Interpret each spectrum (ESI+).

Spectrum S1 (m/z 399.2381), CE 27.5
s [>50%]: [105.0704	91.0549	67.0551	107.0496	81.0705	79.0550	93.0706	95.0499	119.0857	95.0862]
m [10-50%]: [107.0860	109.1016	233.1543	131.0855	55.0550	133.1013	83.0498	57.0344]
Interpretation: Composition C21H35O7+; not identified further. (p = 0.99).
Peak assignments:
  m/z 55.0550 C4H7+
  m/z 57.0344 C3H5O+
  m/z 67.0551 C5H7+
  m/z 79.0550 C6H7+
  m/z 81.0705 C6H9+
  m/z 83.0498 C5H7O+
  m/z 91.0549 C7H7+
  m/z 93.0706 C7H9+
  m/z 95.0499 C6H7O+
  m/z 95.0862 C7H11+
  m/z 105.0704 C8H9+
  m/z 107.0496 C7H7O+
  m/z 107.0860 C8H11+
  m/z 109.1016 C8H13+
  m/z 119.0857 C9H11+
  m/z 131.0855 C10H11+
  m/z 133.1013 C10H13+
  m/z 233.1543 C15H21O2+

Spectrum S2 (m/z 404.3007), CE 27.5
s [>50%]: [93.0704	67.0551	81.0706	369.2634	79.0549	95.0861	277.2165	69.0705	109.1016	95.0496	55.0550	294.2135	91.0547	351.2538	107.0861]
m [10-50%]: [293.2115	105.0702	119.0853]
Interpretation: Ion C21H42NO6+, likely [M+NH4]+ of C21H38O6; structure open. (p = 0.94).
Peak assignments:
  m/z 55.0550 C4H7+
  m/z 67.0551 C5H7+
  m/z 69.0705 C5H9+
  m/z 79.0549 C6H7+
  m/z 81.0706 C6H9+
  m/z 91.0547 C7H7+
  m/z 93.0704 C7H9+
  m/z 95.0496 C6H7O+
  m/z 95.0861 C7H11+
  m/z 105.0702 C8H9+
  m/z 107.0861 C8H11+
  m/z 109.1016 C8H13+
  m/z 119.0853 C9H11+
  m/z 277.2165 C18H29O2+
  m/z 293.2115 C18H29O3+
  m/z 351.2538 C21H35O4+
  m/z 369.2634 C21H37O5+

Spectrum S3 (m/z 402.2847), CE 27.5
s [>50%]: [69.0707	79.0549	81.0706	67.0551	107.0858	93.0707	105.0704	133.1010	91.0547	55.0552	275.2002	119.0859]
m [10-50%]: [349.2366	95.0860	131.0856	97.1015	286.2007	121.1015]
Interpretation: Ion C21H40NO6+, likely [M+NH4]+ of C21H36O6; structure open. (p = 0.97).
Peak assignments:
  m/z 55.0552 C4H7+
  m/z 67.0551 C5H7+
  m/z 69.0707 C5H9+
  m/z 79.0549 C6H7+
  m/z 81.0706 C6H9+
  m/z 91.0547 C7H7+
  m/z 93.0707 C7H9+
  m/z 95.0860 C7H11+
  m/z 97.1015 C7H13+
  m/z 105.0704 C8H9+
  m/z 107.0858 C8H11+
  m/z 119.0859 C9H11+
  m/z 121.1015 C9H13+
  m/z 131.0856 C10H11+
  m/z 133.1010 C10H13+
  m/z 275.2002 C18H27O2+

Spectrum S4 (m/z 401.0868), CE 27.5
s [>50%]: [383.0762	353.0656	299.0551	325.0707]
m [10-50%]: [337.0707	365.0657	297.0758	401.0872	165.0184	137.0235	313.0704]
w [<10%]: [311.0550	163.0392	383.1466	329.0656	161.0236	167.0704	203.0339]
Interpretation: Composition C20H17O9+; not identified further. Class: Flavonoids. (p = 1.00).
Peak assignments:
  m/z 137.0235 C7H5O3+
  m/z 161.0236 C9H5O3+
  m/z 163.0392 C9H7O3+
  m/z 165.0184 C8H5O4+
  m/z 167.0704 C9H11O3+
  m/z 203.0339 C11H7O4+
  m/z 297.0758 C17H13O5+
  m/z 299.0551 C16H11O6+
  m/z 311.0550 C17H11O6+
  m/z 313.0704 C17H13O6+
  m/z 325.0707 C18H13O6+
  m/z 329.0656 C17H13O7+
  m/z 337.0707 C19H13O6+
  m/z 353.0656 C19H13O7+
  m/z 365.0657 C20H13O7+
  m/z 383.0762 C20H15O8+
  m/z 401.0872 C20H17O9+ precursor

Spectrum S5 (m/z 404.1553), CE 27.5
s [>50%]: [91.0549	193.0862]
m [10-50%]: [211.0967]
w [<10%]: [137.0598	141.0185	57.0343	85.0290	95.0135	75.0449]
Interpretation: Ion C17H26NO10+, likely [M+NH4]+ of C17H22O10; structure open. Class: Organooxygen compounds. (p = 0.99).
Peak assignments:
  m/z 91.0549 C7H7+
  m/z 137.0598 C8H9O2+
  m/z 141.0185 C6H5O4+
  m/z 193.0862 C11H13O3+
  m/z 211.0967 C11H15O4+
Structure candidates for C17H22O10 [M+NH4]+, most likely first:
  O=C(Cc1ccccc1)OCC(CO)OC1OC(C(=O)O)C(O)C(O)C1O (in silico) (7%)
  O=C(Cc1ccccc1)OCC(O)COC1OC(C(=O)O)C(O)C(O)C1O (in silico) (4%)
  none of these (89%)

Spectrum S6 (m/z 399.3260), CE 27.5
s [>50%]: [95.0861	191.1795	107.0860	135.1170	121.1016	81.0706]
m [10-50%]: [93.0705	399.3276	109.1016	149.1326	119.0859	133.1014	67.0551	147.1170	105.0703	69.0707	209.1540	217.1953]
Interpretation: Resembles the [M+H-2H2O]+ spectrum of Obeticholic acid (CCC1C(O)C2C3CCC(C(C)CCC(=O)O)C3(C)CCC2C2(C)CCC(O)CC12, m/z 385.3101); the precursor differs by +CH2. That gives C27H43O2+. Suggests one more CH2 (methylated form or homolog).
Peak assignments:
  m/z 67.0551 C5H7+
  m/z 69.0707 C5H9+
  m/z 81.0706 C6H9+
  m/z 93.0705 C7H9+
  m/z 95.0861 C7H11+
  m/z 105.0703 C8H9+
  m/z 107.0860 C8H11+
  m/z 109.1016 C8H13+
  m/z 119.0859 C9H11+
  m/z 121.1016 C9H13+
  m/z 133.1014 C10H13+
  m/z 135.1170 C10H15+
  m/z 147.1170 C11H15+
  m/z 149.1326 C11H17+
  m/z 191.1795 C14H23+
  m/z 209.1540 C13H21O2+
  m/z 217.1953 C16H25+
  m/z 399.3276 C27H43O2+ precursor

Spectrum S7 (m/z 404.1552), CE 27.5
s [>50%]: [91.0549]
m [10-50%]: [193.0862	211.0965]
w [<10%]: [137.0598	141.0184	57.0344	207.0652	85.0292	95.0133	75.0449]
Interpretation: Ion C17H26NO10+, likely [M+NH4]+ of C17H22O10; structure open. Class: Organooxygen compounds. (p = 0.98).
Peak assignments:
  m/z 57.0344 C3H5O+
  m/z 91.0549 C7H7+
  m/z 137.0598 C8H9O2+
  m/z 141.0184 C6H5O4+
  m/z 193.0862 C11H13O3+
  m/z 211.0965 C11H15O4+
Structure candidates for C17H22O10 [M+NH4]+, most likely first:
  O=C(Cc1ccccc1)OCC(CO)OC1OC(C(=O)O)C(O)C(O)C1O (in silico) (7%)
  O=C(Cc1ccccc1)OCC(O)COC1OC(C(=O)O)C(O)C(O)C1O (in silico) (4%)
  none of these (89%)

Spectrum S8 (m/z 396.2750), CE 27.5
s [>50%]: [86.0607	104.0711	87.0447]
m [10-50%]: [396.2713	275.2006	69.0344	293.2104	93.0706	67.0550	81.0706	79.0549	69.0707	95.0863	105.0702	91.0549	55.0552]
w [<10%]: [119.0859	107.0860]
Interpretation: Composition C22H38NO5+; not identified further. (p = 1.00).
Peak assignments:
  m/z 55.0552 C4H7+
  m/z 67.0550 C5H7+
  m/z 69.0344 C4H5O+
  m/z 69.0707 C5H9+
  m/z 79.0549 C6H7+
  m/z 81.0706 C6H9+
  m/z 86.0607 C4H8NO+
  m/z 87.0447 C4H7O2+
  m/z 91.0549 C7H7+
  m/z 93.0706 C7H9+
  m/z 95.0863 C7H11+
  m/z 104.0711 C4H10NO2+
  m/z 105.0702 C8H9+
  m/z 107.0860 C8H11+
  m/z 119.0859 C9H11+
  m/z 275.2006 C18H27O2+
  m/z 396.2713 C22H38NO5+ precursor

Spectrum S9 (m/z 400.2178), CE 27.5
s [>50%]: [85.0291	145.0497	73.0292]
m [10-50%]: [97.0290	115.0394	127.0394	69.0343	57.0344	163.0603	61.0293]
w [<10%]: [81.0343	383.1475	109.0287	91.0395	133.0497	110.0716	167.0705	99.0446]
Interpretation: Ion C16H34NO10+, likely [M+NH4]+ of C16H30O10; structure open. Class: Fatty Acyls. (p = 0.98).
Peak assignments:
  m/z 57.0344 C3H5O+
  m/z 61.0293 C2H5O2+
  m/z 69.0343 C4H5O+
  m/z 73.0292 C3H5O2+
  m/z 81.0343 C5H5O+
  m/z 85.0291 C4H5O2+
  m/z 91.0395 C3H7O3+
  m/z 97.0290 C5H5O2+
  m/z 99.0446 C5H7O2+
  m/z 109.0287 C6H5O2+
  m/z 115.0394 C5H7O3+
  m/z 127.0394 C6H7O3+
  m/z 133.0497 C5H9O4+
  m/z 145.0497 C6H9O4+
  m/z 163.0603 C6H11O5+
  m/z 167.0705 C9H11O3+
Structure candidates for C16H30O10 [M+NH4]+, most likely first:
  CC(C)CCOC1OC(COC2OCC(O)C(O)C2O)C(O)C(O)C1O (10%)
  CCCCCOC1OC(COC2OCC(O)C(O)C2O)C(O)C(O)C1O (in silico) (8%)
  none of these (82%)

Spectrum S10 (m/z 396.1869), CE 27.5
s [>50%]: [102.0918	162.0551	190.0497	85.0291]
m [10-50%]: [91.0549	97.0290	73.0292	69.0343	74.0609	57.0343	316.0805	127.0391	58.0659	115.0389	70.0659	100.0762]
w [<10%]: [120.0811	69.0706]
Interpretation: Composition C16H30NO10+; not identified further. (p = 0.96).
Peak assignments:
  m/z 57.0343 C3H5O+
  m/z 69.0343 C4H5O+
  m/z 69.0706 C5H9+
  m/z 73.0292 C3H5O2+
  m/z 85.0291 C4H5O2+
  m/z 91.0549 C7H7+
  m/z 97.0290 C5H5O2+
  m/z 115.0389 C5H7O3+
  m/z 127.0391 C6H7O3+
  m/z 162.0551 C9H8NO2+
  m/z 190.0497 C10H8NO3+

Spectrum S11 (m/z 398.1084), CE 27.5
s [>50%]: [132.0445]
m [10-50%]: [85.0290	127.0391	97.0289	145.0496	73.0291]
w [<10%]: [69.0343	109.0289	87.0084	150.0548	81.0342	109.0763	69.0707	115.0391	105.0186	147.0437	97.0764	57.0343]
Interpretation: Ion C17H20NO10+, likely [M+H]+ of C17H19NO10; structure open. Class: Organooxygen compounds. (p = 0.94).
Peak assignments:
  m/z 57.0343 C3H5O+
  m/z 69.0343 C4H5O+
  m/z 69.0707 C5H9+
  m/z 73.0291 C3H5O2+
  m/z 81.0342 C5H5O+
  m/z 85.0290 C4H5O2+
  m/z 87.0084 C3H3O3+
  m/z 97.0289 C5H5O2+
  m/z 105.0186 C3H5O4+
  m/z 109.0289 C6H5O2+
  m/z 115.0391 C5H7O3+
  m/z 127.0391 C6H7O3+
  m/z 132.0445 C8H6NO+
  m/z 145.0496 C6H9O4+
  m/z 147.0437 C9H7O2+
  m/z 150.0548 C8H8NO2+
Structure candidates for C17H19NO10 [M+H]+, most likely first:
  O=C(O)CC(=O)OCC1OC(OC2C(O)=Nc3ccccc32)C(O)C(O)C1O (in silico) (18%)
  none of these (82%)

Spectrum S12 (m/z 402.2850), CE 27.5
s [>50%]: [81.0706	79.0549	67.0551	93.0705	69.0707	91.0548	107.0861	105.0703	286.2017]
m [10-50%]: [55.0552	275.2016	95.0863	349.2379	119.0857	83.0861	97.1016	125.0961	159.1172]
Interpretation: Composition C21H40NO6+; not identified further. (p = 1.00).
Peak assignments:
  m/z 55.0552 C4H7+
  m/z 67.0551 C5H7+
  m/z 69.0707 C5H9+
  m/z 79.0549 C6H7+
  m/z 81.0706 C6H9+
  m/z 83.0861 C6H11+
  m/z 91.0548 C7H7+
  m/z 93.0705 C7H9+
  m/z 95.0863 C7H11+
  m/z 97.1016 C7H13+
  m/z 105.0703 C8H9+
  m/z 107.0861 C8H11+
  m/z 119.0857 C9H11+
  m/z 125.0961 C8H13O+
  m/z 159.1172 C12H15+
  m/z 275.2016 C18H27O2+
  m/z 286.2017 C15H28NO4+
  m/z 349.2379 C21H33O4+

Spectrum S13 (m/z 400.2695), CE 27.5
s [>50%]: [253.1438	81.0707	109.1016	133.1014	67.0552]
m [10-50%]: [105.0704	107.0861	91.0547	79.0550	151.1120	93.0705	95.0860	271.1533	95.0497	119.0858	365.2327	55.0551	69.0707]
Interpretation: Ion C21H38NO6+, likely [M+NH4]+ of C21H34O6; structure open. (p = 0.98).
Peak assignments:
  m/z 55.0551 C4H7+
  m/z 67.0552 C5H7+
  m/z 69.0707 C5H9+
  m/z 79.0550 C6H7+
  m/z 81.0707 C6H9+
  m/z 91.0547 C7H7+
  m/z 93.0705 C7H9+
  m/z 95.0497 C6H7O+
  m/z 95.0860 C7H11+
  m/z 105.0704 C8H9+
  m/z 107.0861 C8H11+
  m/z 109.1016 C8H13+
  m/z 119.0858 C9H11+
  m/z 133.1014 C10H13+
  m/z 151.1120 C10H15O+
  m/z 253.1438 C14H21O4+
  m/z 365.2327 C21H33O5+

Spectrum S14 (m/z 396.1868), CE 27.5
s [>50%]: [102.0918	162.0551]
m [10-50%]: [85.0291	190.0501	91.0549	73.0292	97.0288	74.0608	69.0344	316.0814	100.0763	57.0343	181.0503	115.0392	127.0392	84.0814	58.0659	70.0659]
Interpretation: Composition C16H30NO10+; not identified further. (p = 0.96).
Peak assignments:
  m/z 57.0343 C3H5O+
  m/z 69.0344 C4H5O+
  m/z 73.0292 C3H5O2+
  m/z 85.0291 C4H5O2+
  m/z 91.0549 C7H7+
  m/z 97.0288 C5H5O2+
  m/z 115.0392 C5H7O3+
  m/z 127.0392 C6H7O3+
  m/z 162.0551 C9H8NO2+
  m/z 181.0503 C9H9O4+
  m/z 190.0501 C10H8NO3+

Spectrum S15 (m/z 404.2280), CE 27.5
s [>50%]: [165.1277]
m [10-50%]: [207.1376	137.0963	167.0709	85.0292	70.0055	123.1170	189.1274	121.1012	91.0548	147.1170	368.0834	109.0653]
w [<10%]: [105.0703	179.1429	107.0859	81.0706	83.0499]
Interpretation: Ion C19H34NO8+, likely [M+NH4]+ of C19H30O8; structure open. (p = 0.96).
Peak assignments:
  m/z 81.0706 C6H9+
  m/z 83.0499 C5H7O+
  m/z 85.0292 C4H5O2+
  m/z 91.0548 C7H7+
  m/z 105.0703 C8H9+
  m/z 107.0859 C8H11+
  m/z 109.0653 C7H9O+
  m/z 121.1012 C9H13+
  m/z 123.1170 C9H15+
  m/z 137.0963 C9H13O+
  m/z 147.1170 C11H15+
  m/z 165.1277 C11H17O+
  m/z 167.0709 C9H11O3+
  m/z 179.1429 C12H19O+
  m/z 189.1274 C13H17O+
  m/z 207.1376 C13H19O2+
Structure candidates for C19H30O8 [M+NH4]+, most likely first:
  CC(=O)CCC1=C(C)C(=O)C(OC2OC(CO)C(O)C(O)C2O)CC1(C)C (7%)
  CC(=O)C=CC12OC1(C)CC(OC1OC(CO)C(O)C(O)C1O)CC2(C)C (3%)
  none of these (90%)

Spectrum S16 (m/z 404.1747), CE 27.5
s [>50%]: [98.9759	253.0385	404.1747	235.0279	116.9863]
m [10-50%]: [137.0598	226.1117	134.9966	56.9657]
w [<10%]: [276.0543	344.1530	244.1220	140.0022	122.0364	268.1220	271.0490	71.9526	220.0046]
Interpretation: Unknown.

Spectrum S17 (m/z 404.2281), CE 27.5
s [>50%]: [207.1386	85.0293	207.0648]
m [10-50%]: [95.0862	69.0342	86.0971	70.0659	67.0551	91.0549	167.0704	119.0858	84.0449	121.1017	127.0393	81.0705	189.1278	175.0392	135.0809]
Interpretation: Composition C19H34NO8+; not identified further. (p = 0.94).
Peak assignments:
  m/z 67.0551 C5H7+
  m/z 69.0342 C4H5O+
  m/z 81.0705 C6H9+
  m/z 85.0293 C4H5O2+
  m/z 91.0549 C7H7+
  m/z 95.0862 C7H11+
  m/z 119.0858 C9H11+
  m/z 121.1017 C9H13+
  m/z 127.0393 C6H7O3+
  m/z 135.0809 C9H11O+
  m/z 167.0704 C9H11O3+
  m/z 175.0392 C10H7O3+
  m/z 189.1278 C13H17O+
  m/z 207.0648 C11H11O4+
  m/z 207.1386 C13H19O2+

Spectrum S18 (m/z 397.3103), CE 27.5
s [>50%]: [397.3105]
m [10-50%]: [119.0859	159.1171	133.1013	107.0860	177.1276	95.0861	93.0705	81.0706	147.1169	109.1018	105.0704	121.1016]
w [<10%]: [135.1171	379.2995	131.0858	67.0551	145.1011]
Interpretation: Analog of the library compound (CC(=CCCC(C)C1CCC2(C)C3=CCC4C(C)(C)C(=O)CCC4(C)C3CCC12C)C(=O)O); mass difference -58.0419, -C3H6O. So [M+H]+ of C27H40O2. The link is tentative.
Peak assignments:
  m/z 67.0551 C5H7+
  m/z 81.0706 C6H9+
  m/z 93.0705 C7H9+
  m/z 95.0861 C7H11+
  m/z 105.0704 C8H9+
  m/z 107.0860 C8H11+
  m/z 109.1018 C8H13+
  m/z 119.0859 C9H11+
  m/z 121.1016 C9H13+
  m/z 131.0858 C10H11+
  m/z 133.1013 C10H13+
  m/z 135.1171 C10H15+
  m/z 145.1011 C11H13+
  m/z 147.1169 C11H15+
  m/z 159.1171 C12H15+
  m/z 177.1276 C12H17O+
  m/z 379.2995 C27H39O+
  m/z 397.3105 C27H41O2+ precursor

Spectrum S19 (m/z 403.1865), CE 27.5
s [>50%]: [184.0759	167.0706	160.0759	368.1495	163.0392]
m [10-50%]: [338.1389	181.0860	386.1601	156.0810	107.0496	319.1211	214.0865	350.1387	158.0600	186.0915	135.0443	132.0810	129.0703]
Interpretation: Formula C21H26N2O6 ([M+H]+), rings plus double bonds: 10. No structure assigned.
Peak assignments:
  m/z 107.0496 C7H7O+
  m/z 129.0703 C10H9+
  m/z 132.0810 C9H10N+
  m/z 135.0443 C8H7O2+
  m/z 156.0810 C11H10N+
  m/z 158.0600 C10H8NO+
  m/z 160.0759 C10H10NO+
  m/z 163.0392 C9H7O3+
  m/z 167.0706 C9H11O3+
  m/z 181.0860 C10H13O3+
  m/z 184.0759 C12H10NO+
  m/z 186.0915 C12H12NO+
  m/z 214.0865 C13H12NO2+
  m/z 319.1211 C20H17NO3+•
  m/z 338.1389 C20H20NO4+
  m/z 350.1387 C21H20NO4+
  m/z 368.1495 C21H22NO5+
  m/z 386.1601 C21H24NO6+

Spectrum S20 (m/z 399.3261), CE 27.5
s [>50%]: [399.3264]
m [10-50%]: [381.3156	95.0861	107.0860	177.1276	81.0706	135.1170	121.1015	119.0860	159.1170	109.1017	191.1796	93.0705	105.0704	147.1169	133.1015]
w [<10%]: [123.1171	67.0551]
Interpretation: Composition C27H43O2+; not identified further. (p = 1.00).
Peak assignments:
  m/z 67.0551 C5H7+
  m/z 81.0706 C6H9+
  m/z 93.0705 C7H9+
  m/z 95.0861 C7H11+
  m/z 105.0704 C8H9+
  m/z 107.0860 C8H11+
  m/z 109.1017 C8H13+
  m/z 119.0860 C9H11+
  m/z 121.1015 C9H13+
  m/z 123.1171 C9H15+
  m/z 133.1015 C10H13+
  m/z 135.1170 C10H15+
  m/z 147.1169 C11H15+
  m/z 159.1170 C12H15+
  m/z 177.1276 C12H17O+
  m/z 191.1796 C14H23+
  m/z 381.3156 C27H41O+
  m/z 399.3264 C27H43O2+ precursor

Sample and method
Species named by the depositors: Phyllostachys edulis
Mass spectrometer: Q Exactive
Data set: Reference metabolome of Phyllostachys edulis, several tissues, redundant spectra removed
